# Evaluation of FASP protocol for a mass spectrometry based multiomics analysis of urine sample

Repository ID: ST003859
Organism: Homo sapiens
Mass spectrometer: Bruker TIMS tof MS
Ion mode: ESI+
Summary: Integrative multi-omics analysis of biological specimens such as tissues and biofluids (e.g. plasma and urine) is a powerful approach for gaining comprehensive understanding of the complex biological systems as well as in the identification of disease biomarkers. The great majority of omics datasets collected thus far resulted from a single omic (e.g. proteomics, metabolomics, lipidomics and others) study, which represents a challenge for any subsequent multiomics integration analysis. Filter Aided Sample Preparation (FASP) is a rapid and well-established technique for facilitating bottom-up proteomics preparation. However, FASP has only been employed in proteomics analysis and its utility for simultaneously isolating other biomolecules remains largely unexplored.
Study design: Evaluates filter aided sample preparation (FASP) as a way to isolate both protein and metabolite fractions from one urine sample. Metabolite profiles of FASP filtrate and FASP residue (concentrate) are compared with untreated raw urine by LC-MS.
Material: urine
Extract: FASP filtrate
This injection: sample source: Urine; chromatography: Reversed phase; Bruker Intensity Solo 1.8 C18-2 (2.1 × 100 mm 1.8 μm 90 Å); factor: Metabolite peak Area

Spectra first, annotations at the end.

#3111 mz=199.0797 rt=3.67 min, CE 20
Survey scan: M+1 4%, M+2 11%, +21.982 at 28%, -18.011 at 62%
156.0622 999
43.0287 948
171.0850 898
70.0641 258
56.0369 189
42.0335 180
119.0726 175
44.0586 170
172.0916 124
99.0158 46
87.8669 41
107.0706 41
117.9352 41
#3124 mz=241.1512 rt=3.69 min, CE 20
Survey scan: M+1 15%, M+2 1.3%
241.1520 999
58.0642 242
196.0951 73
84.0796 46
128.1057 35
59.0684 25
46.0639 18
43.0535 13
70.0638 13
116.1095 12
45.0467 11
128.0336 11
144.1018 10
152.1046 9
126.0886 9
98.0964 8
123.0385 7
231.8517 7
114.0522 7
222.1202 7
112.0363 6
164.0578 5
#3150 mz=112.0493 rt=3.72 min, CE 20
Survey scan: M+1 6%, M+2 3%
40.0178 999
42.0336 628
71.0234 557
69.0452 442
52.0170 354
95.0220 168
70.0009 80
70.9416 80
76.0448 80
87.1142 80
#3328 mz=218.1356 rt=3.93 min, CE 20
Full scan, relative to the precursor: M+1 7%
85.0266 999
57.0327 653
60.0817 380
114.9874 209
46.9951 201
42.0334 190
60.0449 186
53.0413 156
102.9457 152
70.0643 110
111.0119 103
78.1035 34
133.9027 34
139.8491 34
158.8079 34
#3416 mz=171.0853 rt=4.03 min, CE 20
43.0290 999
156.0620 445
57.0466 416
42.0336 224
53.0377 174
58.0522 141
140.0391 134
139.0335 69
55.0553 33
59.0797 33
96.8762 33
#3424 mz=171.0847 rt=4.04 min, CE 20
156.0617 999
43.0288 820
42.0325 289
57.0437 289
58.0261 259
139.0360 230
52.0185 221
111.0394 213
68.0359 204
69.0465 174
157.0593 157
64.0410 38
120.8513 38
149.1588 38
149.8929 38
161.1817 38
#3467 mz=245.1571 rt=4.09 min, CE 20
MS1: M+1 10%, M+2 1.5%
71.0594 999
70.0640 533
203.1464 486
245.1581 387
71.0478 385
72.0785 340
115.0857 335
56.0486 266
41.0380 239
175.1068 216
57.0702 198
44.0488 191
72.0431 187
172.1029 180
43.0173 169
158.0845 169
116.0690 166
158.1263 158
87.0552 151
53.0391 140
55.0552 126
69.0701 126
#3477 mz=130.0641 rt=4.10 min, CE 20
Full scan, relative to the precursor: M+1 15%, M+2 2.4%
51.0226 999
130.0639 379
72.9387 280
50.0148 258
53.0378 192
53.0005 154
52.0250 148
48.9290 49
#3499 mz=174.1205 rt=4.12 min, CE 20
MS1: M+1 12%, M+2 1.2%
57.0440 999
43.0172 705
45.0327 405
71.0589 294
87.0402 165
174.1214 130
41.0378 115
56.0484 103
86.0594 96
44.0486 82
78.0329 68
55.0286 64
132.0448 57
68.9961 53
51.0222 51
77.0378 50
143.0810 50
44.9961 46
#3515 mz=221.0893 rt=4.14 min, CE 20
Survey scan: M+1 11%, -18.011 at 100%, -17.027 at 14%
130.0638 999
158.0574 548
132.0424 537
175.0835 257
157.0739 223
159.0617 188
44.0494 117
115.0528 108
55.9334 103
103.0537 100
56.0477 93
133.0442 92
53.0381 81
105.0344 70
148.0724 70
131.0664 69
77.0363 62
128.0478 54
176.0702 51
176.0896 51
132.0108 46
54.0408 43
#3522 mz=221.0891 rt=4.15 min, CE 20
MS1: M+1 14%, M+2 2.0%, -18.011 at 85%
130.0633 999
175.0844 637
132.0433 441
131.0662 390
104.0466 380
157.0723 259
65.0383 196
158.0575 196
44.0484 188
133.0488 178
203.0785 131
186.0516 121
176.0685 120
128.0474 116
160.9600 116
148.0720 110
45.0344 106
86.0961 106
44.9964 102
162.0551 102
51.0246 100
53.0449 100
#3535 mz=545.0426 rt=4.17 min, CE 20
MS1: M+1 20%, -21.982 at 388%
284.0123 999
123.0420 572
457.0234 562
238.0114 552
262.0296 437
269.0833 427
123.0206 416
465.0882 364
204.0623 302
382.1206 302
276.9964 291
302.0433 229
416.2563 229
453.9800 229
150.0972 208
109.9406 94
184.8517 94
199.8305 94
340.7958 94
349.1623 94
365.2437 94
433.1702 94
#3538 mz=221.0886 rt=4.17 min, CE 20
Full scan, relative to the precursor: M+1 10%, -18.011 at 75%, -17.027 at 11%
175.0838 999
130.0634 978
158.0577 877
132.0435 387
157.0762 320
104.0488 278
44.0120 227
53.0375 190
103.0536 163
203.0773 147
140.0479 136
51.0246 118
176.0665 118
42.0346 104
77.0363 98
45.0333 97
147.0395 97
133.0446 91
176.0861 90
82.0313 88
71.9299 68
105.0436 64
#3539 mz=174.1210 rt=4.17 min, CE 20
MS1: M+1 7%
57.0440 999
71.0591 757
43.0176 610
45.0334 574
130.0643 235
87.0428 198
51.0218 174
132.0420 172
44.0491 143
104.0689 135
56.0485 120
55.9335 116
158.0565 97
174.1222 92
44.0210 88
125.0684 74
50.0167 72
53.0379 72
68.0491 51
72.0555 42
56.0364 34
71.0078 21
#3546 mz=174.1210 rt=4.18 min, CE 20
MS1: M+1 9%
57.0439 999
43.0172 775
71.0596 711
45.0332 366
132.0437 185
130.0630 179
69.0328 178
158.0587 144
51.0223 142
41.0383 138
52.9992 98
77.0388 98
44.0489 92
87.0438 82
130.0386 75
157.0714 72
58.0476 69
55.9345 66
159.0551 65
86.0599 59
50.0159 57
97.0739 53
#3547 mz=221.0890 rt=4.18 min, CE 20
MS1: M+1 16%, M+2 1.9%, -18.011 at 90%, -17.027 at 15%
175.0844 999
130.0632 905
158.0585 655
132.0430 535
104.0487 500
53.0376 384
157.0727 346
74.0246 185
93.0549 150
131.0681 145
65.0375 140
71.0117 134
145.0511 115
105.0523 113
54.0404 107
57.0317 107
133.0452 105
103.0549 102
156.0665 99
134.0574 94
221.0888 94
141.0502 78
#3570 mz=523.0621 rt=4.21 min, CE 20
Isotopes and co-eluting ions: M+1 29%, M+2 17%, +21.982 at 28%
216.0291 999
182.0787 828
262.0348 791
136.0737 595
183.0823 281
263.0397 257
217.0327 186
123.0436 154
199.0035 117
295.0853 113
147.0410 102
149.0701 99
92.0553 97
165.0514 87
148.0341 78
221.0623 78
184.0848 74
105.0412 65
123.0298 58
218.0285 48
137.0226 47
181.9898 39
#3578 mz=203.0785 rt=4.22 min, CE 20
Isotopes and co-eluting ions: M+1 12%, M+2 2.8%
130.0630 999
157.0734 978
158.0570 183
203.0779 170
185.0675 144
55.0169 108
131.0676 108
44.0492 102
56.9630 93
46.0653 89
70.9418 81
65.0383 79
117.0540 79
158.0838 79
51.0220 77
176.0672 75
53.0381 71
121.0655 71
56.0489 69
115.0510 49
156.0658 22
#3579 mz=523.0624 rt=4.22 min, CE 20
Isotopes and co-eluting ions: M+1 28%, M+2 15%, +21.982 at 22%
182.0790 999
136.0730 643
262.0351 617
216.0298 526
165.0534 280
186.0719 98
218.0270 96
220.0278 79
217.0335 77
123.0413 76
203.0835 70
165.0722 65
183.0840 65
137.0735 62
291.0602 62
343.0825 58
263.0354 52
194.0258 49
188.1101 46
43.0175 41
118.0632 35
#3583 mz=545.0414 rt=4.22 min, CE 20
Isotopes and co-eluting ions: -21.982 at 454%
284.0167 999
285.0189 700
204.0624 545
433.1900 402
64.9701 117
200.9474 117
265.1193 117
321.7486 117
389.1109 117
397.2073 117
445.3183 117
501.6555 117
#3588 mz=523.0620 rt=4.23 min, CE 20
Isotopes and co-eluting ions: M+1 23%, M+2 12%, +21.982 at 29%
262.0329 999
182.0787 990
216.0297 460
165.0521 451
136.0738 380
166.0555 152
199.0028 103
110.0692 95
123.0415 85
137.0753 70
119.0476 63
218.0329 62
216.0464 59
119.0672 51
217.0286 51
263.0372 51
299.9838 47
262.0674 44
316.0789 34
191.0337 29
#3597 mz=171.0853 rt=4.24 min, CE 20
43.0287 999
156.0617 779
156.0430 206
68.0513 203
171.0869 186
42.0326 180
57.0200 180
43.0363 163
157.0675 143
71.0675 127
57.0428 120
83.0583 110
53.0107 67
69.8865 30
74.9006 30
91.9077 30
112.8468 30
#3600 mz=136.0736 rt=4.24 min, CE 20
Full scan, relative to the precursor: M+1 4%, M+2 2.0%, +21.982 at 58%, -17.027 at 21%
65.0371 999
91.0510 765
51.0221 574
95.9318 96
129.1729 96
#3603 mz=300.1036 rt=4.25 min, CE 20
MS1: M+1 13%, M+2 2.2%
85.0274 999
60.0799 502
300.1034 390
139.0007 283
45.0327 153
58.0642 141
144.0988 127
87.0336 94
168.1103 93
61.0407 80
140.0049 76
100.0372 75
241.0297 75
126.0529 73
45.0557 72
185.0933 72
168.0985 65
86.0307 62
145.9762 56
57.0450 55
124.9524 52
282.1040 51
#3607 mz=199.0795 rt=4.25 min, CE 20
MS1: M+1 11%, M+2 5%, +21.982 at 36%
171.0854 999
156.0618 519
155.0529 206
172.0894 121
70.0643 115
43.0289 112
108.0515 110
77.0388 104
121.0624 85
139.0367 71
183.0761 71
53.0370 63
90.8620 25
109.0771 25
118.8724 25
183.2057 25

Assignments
3111 (199.0797): C7H11N4O3+; most likely C7H10N4O3 as [M+H]+. No structure assigned.
Structure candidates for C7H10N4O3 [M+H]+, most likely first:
N-(2-amino-4,6-dimethoxypyrimidin-5-yl)formamide, COc1nc(N)nc(OC)c1NC=O: 0.10
6-Amino-5-(N-methylformylamino)-1-methyluracil, CN(C=O)c1c(N)n(C)c(=O)[nH]c1=O: 0.03
other: 0.87
Peak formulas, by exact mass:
171.0850 = C6H11N4O2+ (loss of CO)
70.0641 = C4H8N+
42.0335 = C2H4N+
3124 (241.1512): Ion formula C12H21N2O3+; adduct and structure open. Class: Carboxylic acids and derivatives. Confidence 1.00.
Structure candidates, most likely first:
N,N-dimethyl-prolyl-proline, C[N+]1(C)CCCC1C(=O)N1CCCC1C(=O)O as [M]+: 0.30
CN(C)CCC=CC(=O)N1CCCC1C(=O)O as [M+H]+ (in silico): 0.03
other: 0.67
Peak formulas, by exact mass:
241.1520 = C12H21N2O3+ precursor
196.0951 = C10H14NO3+ (loss of C2H7N)
144.1018 = C7H14NO2+ (loss of C5H7NO)
128.1057 = C7H14NO+
128.0336 = C5H6NO3+
84.0796 = C5H10N+
70.0638 = C4H8N+
58.0642 = C3H8N+
46.0639 = C2H8N+
43.0535 = C3H7+
3150 (112.0493): Ion formula C4H6N3O+; adduct and structure open.
Peak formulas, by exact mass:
95.0220 = C4H3N2O+ (loss of NH3)
71.0234 = C2H3N2O+ (loss of C2H3N)
69.0452 = C3H5N2+ (loss of HNCO)
52.0170 = C3H2N+ (loss of CH4N2O)
42.0336 = C2H4N+ (loss of C2H2N2O)
40.0178 = C2H2N+ (loss of C2H4N2O)
3328 (218.1356): Ion formula C10H20NO4+; adduct and structure open. Confidence 0.95.
Peak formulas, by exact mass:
85.0266 = C4H5O2+
70.0643 = C4H8N+
60.0817 = C3H10N+
60.0449 = C2H6NO+
57.0327 = C3H5O+
42.0334 = C2H4N+
3416 (171.0853): Ion formula C6H11N4O2+; adduct and structure open.
Peak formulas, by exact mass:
53.0377 = C4H5+
42.0336 = C2H4N+
3424 (171.0847): Ion formula C6H11N4O2+; adduct and structure open. Class: Diazines. Confidence 0.99.
Peak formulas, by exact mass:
57.0437 = C2H5N2+
52.0185 = C3H2N+
42.0325 = C2H4N+
3467 (245.1571): C10H21N4O3+; most likely C10H20N4O3 as [M+H]+. No structure assigned. Confidence 0.91.
Structure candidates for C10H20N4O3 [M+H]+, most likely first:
CN=C(NC)NCCCC(NC(C)=O)C(=O)O (in silico): 0.21
other: 0.79
Peak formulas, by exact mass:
245.1581 = C10H21N4O3+ precursor
175.1068 = C7H15N2O3+ (loss of C3H6N2)
158.1263 = C7H16N3O+ (loss of C3H5NO2)
116.0690 = C5H10NO2+
115.0857 = C5H11N2O+
87.0552 = C3H7N2O+
72.0431 = C3H6NO+
71.0594 = C3H7N2+
71.0478 = C4H7O+
70.0640 = C4H8N+
69.0701 = C5H9+
57.0702 = C4H9+
56.0486 = C3H6N+
55.0552 = C4H7+
53.0391 = C4H5+
44.0488 = C2H6N+
43.0173 = C2H3O+
41.0380 = C3H5+
3477 (130.0641): Ion formula C9H8N+; adduct and structure open.
Peak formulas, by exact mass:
130.0639 = C9H8N+ precursor
53.0378 = C4H5+ (loss of C5H3N)
51.0226 = C4H3+ (loss of C5H5N)
3499 (174.1205): Ion formula C7H16N3O2+; adduct and structure open. Confidence 0.97.
Peak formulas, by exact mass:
174.1214 = C7H16N3O2+ precursor
143.0810 = C6H11N2O2+ (loss of CH5N)
86.0594 = C4H8NO+ (loss of C3H8N2O)
78.0329 = C5H4N+ (loss of C2H12N2O2)
77.0378 = C6H5+ (loss of CH11N3O2)
71.0589 = C3H7N2+
68.9961 = C3HO2+
57.0440 = C2H5N2+
56.0484 = C3H6N+
55.0286 = C2H3N2+
51.0222 = C4H3+
45.0327 = C2H5O+
44.9961 = CHO2+
44.0486 = C2H6N+
43.0172 = C2H3O+
41.0378 = C3H5+
3515 (221.0893): C11H13N2O3+; most likely C11H12N2O3 as [M+H]+. No structure assigned. Confidence 0.96.
Structure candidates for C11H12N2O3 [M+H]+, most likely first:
Oxindolylalanine, NC(CC1C(=O)Nc2ccccc21)C(=O)O: 0.39
2-amino-3-(3-hydroxyindol-3-yl)propanoic acid, NC(CC1(O)C=Nc2ccccc21)C(=O)O: 0.05
2-(3-amino-2-oxo-3,4-dihydro-1H-quinolin-4-yl)acetic acid, NC1C(=O)Nc2ccccc2C1CC(=O)O: 0.04
NC1CC2(O)C(O)c3ccccc3N2C1=O (in silico): 0.03
other: 0.49
Peak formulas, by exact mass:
176.0702 = C10H10NO2+ (loss of CH3NO)
158.0574 = C10H8NO+ (loss of CH5NO2)
157.0739 = C10H9N2+ (loss of CH2O2 + H2O)
132.0424 = C8H6NO+ (loss of C3H7NO2)
130.0638 = C9H8N+ (loss of C2H5NO3)
128.0478 = C9H6N+ (loss of C2H7NO3)
115.0528 = C9H7+
105.0344 = C7H5O+
103.0537 = C8H7+
56.0477 = C3H6N+
53.0381 = C4H5+
44.0494 = C2H6N+
3522 (221.0891): C11H13N2O3+; most likely C11H12N2O3 as [M+H]+. No structure assigned. Confidence 0.93.
Structure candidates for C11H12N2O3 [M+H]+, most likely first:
Oxindolylalanine, NC(CC1C(=O)Nc2ccccc21)C(=O)O: 0.39
2-amino-3-(3-hydroxyindol-3-yl)propanoic acid, NC(CC1(O)C=Nc2ccccc21)C(=O)O: 0.05
2-(3-amino-2-oxo-3,4-dihydro-1H-quinolin-4-yl)acetic acid, NC1C(=O)Nc2ccccc2C1CC(=O)O: 0.04
NC1CC2(O)C(O)c3ccccc3N2C1=O (in silico): 0.03
other: 0.49
Peak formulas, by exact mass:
203.0785 = C11H11N2O2+ (loss of H2O)
176.0685 = C10H10NO2+ (loss of CH3NO)
175.0844 = C10H11N2O+ (loss of CH2O2)
162.0551 = C9H8NO2+ (loss of C2H5NO)
158.0575 = C10H8NO+ (loss of CH5NO2)
132.0433 = C8H6NO+ (loss of C3H7NO2)
130.0633 = C9H8N+ (loss of C2H5NO3)
128.0474 = C9H6N+ (loss of C2H7NO3)
65.0383 = C5H5+
51.0246 = C4H3+
45.0344 = C2H5O+
44.9964 = CHO2+
44.0484 = C2H6N+
3535 (545.0426): Ion formula C18H22N2NaO12S2+; adduct and structure open. This ion alone may not settle the call. Confidence 0.95.
Peak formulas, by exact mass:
465.0882 = C18H22N2NaO9S+ (loss of SO3)
453.9800 = C15H13NNaO10S2+ (loss of C3H9NO2)
3538 (221.0886): C11H13N2O3+; most likely C11H12N2O3 as [M+H]+. No structure assigned. Class: Indoles and derivatives.
Structure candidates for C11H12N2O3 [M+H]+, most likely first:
Oxindolylalanine, NC(CC1C(=O)Nc2ccccc21)C(=O)O: 0.39
2-amino-3-(3-hydroxyindol-3-yl)propanoic acid, NC(CC1(O)C=Nc2ccccc21)C(=O)O: 0.05
2-(3-amino-2-oxo-3,4-dihydro-1H-quinolin-4-yl)acetic acid, NC1C(=O)Nc2ccccc2C1CC(=O)O: 0.04
NC1CC2(O)C(O)c3ccccc3N2C1=O (in silico): 0.03
other: 0.49
Peak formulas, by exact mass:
175.0838 = C10H11N2O+ (loss of CH2O2)
158.0577 = C10H8NO+ (loss of CH5NO2)
157.0762 = C10H9N2+ (loss of CH2O2 + H2O)
140.0479 = C10H6N+ (loss of CH7NO3)
132.0435 = C8H6NO+ (loss of C3H7NO2)
130.0634 = C9H8N+ (loss of C2H5NO3)
105.0436 = C6H5N2+
104.0488 = C7H6N+
103.0536 = C8H7+
77.0363 = C6H5+
53.0375 = C4H5+
45.0333 = C2H5O+
44.0120 = CH2NO+
42.0346 = C2H4N+
3539 (174.1210): Ion formula C7H16N3O2+; adduct and structure open.
Peak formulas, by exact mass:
174.1222 = C7H16N3O2+ precursor
125.0684 = C6H9N2O+ (loss of CH7NO)
104.0689 = C4H10NO2+ (loss of C3H6N2)
87.0428 = C4H7O2+ (loss of C3H9N3)
71.0591 = C3H7N2+
68.0491 = C4H6N+
57.0440 = C2H5N2+
56.0485 = C3H6N+
53.0379 = C4H5+
51.0218 = C4H3+
45.0334 = C2H5O+
44.0491 = C2H6N+
43.0176 = C2H3O+
3546 (174.1210): Ion formula C7H16N3O2+; adduct and structure open. Confidence 0.97.
Peak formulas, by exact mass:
97.0739 = C5H9N2+ (loss of C2H7NO2)
87.0438 = C4H7O2+ (loss of C3H9N3)
86.0599 = C4H8NO+ (loss of C3H8N2O)
77.0388 = C6H5+ (loss of CH11N3O2)
71.0596 = C3H7N2+
69.0328 = C4H5O+
57.0439 = C2H5N2+
51.0223 = C4H3+
45.0332 = C2H5O+
44.0489 = C2H6N+
43.0172 = C2H3O+
41.0383 = C3H5+
3547 (221.0890): C11H13N2O3+; most likely C11H12N2O3 as [M+H]+. No structure assigned. Class: Indoles and derivatives.
Structure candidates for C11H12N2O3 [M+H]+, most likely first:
Oxindolylalanine, NC(CC1C(=O)Nc2ccccc21)C(=O)O: 0.39
2-amino-3-(3-hydroxyindol-3-yl)propanoic acid, NC(CC1(O)C=Nc2ccccc21)C(=O)O: 0.05
2-(3-amino-2-oxo-3,4-dihydro-1H-quinolin-4-yl)acetic acid, NC1C(=O)Nc2ccccc2C1CC(=O)O: 0.04
NC1CC2(O)C(O)c3ccccc3N2C1=O (in silico): 0.03
other: 0.49
Peak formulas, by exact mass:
221.0888 = C11H13N2O3+ precursor
175.0844 = C10H11N2O+ (loss of CH2O2)
158.0585 = C10H8NO+ (loss of CH5NO2)
156.0665 = C7H10NO3+ (loss of C4H3N)
132.0430 = C8H6NO+ (loss of C3H7NO2)
130.0632 = C9H8N+ (loss of C2H5NO3)
104.0487 = C7H6N+
103.0549 = C8H7+
93.0549 = C3H9O3+
74.0246 = C2H4NO2+
71.0117 = C3H3O2+
65.0375 = C5H5+
57.0317 = C3H5O+
53.0376 = C4H5+
3570 (523.0621): Ion formula C18H23N2O12S2+; adduct and structure open.
Peak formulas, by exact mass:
182.0787 = C9H12NO3+
149.0701 = C8H9N2O+
147.0410 = C4H7N2O4+
137.0226 = C7H5O3+
136.0737 = C8H10NO+
123.0436 = C7H7O2+
3578 (203.0785): Ion formula C11H11N2O2+; adduct and structure open. Confidence 1.00.
Structure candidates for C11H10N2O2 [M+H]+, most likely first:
Imino-tryptophan, N=C(Cc1c[nH]c2ccccc12)C(=O)O: 0.10
other: 0.90
Peak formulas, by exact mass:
157.0734 = C10H9N2+ (loss of CH2O2)
130.0630 = C9H8N+ (loss of C2H3NO2)
121.0655 = C8H9O+ (loss of C3H2N2O)
115.0510 = C4H7N2O2+ (loss of C7H4)
65.0383 = C5H5+
56.0489 = C3H6N+
55.0169 = C3H3O+
53.0381 = C4H5+
51.0220 = C4H3+
44.0492 = C2H6N+
3579 (523.0624): Ion formula C18H23N2O12S2+; adduct and structure open.
Peak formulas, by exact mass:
194.0258 = C9H8NO2S+
188.1101 = C9H18NOS+
182.0790 = C9H12NO3+
165.0722 = C10H13S+
165.0534 = C9H9O3+
123.0413 = C2H7N2O4+
43.0175 = C2H3O+
3583 (545.0414): Ion formula C18H22N2NaO12S2+; adduct and structure open. This ion alone may not settle the call.
Peak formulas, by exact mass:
64.9701 = HO2S+
3588 (523.0620): Ion formula C18H23N2O12S2+; adduct and structure open. Class: Carboxylic acids and derivatives. Confidence 0.99.
Peak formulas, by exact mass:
299.9838 = C7H10NO8S2+
216.0464 = C12H10NOS+
182.0787 = C9H12NO3+
136.0738 = C8H10NO+
123.0415 = C7H7O2+
119.0476 = C8H7O+
3597 (171.0853): Ion formula C6H11N4O2+; adduct and structure open. Confidence 0.99.
Peak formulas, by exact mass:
171.0869 = C6H11N4O2+ precursor
83.0583 = C4H7N2+ (loss of C2H4N2O2)
57.0428 = C2H5N2+
42.0326 = C2H4N+
3600 (136.0736): Ion formula C8H10NO+; adduct and structure open.
Peak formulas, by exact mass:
65.0371 = C5H5+ (loss of C3H5NO)
51.0221 = C4H3+ (loss of C4H7NO)
3603 (300.1036): C13H18NO7+; most likely C13H17NO7 as [M+H]+. No structure assigned.
Peak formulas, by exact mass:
300.1034 = C13H18NO7+ precursor
126.0529 = C6H8NO2+
100.0372 = C4H6NO2+
85.0274 = C4H5O2+
60.0799 = C3H10N+
58.0642 = C3H8N+
45.0327 = C2H5O+
3607 (199.0795): C7H11N4O3+; most likely C7H10N4O3 as [M+H]+. No structure assigned.
Structure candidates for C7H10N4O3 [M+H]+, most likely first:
N-(2-amino-4,6-dimethoxypyrimidin-5-yl)formamide, COc1nc(N)nc(OC)c1NC=O: 0.10
6-Amino-5-(N-methylformylamino)-1-methyluracil, CN(C=O)c1c(N)n(C)c(=O)[nH]c1=O: 0.03
other: 0.87
Peak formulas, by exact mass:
171.0854 = C6H11N4O2+ (loss of CO)
70.0643 = C4H8N+
53.0370 = C4H5+
